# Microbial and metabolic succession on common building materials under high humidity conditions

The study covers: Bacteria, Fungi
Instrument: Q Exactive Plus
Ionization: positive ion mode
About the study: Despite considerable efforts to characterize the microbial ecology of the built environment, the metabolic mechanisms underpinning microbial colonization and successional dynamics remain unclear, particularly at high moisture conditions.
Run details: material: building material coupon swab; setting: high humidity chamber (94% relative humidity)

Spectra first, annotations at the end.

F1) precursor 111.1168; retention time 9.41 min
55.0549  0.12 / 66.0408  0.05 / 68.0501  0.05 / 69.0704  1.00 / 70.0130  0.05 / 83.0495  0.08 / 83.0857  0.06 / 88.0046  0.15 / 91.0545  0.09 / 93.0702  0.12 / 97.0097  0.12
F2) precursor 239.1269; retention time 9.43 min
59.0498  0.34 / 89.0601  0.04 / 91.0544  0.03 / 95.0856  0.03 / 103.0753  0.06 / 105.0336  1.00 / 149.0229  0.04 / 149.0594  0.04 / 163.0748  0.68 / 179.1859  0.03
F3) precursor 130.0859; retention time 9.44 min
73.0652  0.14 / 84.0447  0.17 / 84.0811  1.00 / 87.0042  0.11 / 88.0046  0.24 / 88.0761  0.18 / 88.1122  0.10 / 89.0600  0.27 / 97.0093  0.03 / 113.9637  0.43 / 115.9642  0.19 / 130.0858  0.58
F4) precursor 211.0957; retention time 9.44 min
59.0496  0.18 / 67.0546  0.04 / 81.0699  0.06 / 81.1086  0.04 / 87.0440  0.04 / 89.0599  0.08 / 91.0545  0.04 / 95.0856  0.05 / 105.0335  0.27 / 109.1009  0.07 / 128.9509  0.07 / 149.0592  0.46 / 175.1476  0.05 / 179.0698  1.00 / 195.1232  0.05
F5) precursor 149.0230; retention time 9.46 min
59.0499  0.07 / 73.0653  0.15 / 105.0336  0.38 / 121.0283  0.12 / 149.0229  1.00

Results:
F1 (111.1168): Composition C8H15+; not identified further. (p = 1.00).
Fragment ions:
- 55.0549: C4H7+ (loss of C4H8)
- 69.0704: C5H9+ (loss of C3H6)
- 83.0857: C6H11+ (loss of C2H4)
F2 (239.1269): C13H19O4+; most likely C13H18O4 as [M+H]+. No structure assigned. (p = 0.99).
Ranked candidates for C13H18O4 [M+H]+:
- 2-[2-(2-methoxyethoxy)ethoxy]-1-phenylethanone, COCCOCCOCC(=O)c1ccccc1: 14%
- 1-(2-hydroxypropoxy)propan-2-yl benzoate, CC(O)COCC(C)OC(=O)c1ccccc1: 9%
- not listed: 77%
Fragment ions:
- 59.0498: C3H7O+
- 89.0601: C4H9O2+
- 103.0753: C5H11O2+
- 105.0336: C7H5O+
- 163.0748: C10H11O2+ (loss of C3H8O2)
F3 (130.0859): C6H12NO2+; most likely C6H11NO2 as [M+H]+. No structure assigned. Class: Carboxylic acids and derivatives.
Ranked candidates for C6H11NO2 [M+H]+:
- Pipecolic acid, O=C(O)C1CCCCN1: 19%
- cycloleucine, NC1(C(=O)O)CCCC1: 7%
- N-Methyl-L-proline, CN1CCCC1C(=O)O: 4%
- 2-iminohexanoic acid, CCCCC(=N)C(=O)O: 4%
- not listed: 66%
Fragment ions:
- 73.0652: C4H9O+ (loss of C2H3NO)
- 84.0447: C4H6NO+ (loss of C2H6O)
- 84.0811: C5H10N+ (loss of CH2O2)
- 88.0761: C4H10NO+ (loss of C2H2O)
- 89.0600: C4H9O2+ (loss of C2H3N)
- 130.0858: precursor
F4 (211.0957): C11H15O4+; most likely C11H14O4 as [M+H]+. No structure assigned. (p = 0.99).
Fragment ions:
- 59.0496: C3H7O+
- 67.0546: C5H7+
- 81.0699: C6H9+
- 87.0440: C4H7O2+
- 89.0599: C4H9O2+
- 95.0856: C7H11+
- 105.0335: C7H5O+
- 109.1009: C8H13+
- 149.0592: C9H9O2+ (loss of C2H6O2)
- 179.0698: C10H11O3+ (loss of CH4O)
F5 (149.0230): Composition C8H5O3+; not identified further.
Fragment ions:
- 105.0336: C7H5O+ (loss of CO2)
- 121.0283: C7H5O2+ (loss of CO)
- 149.0229: precursor
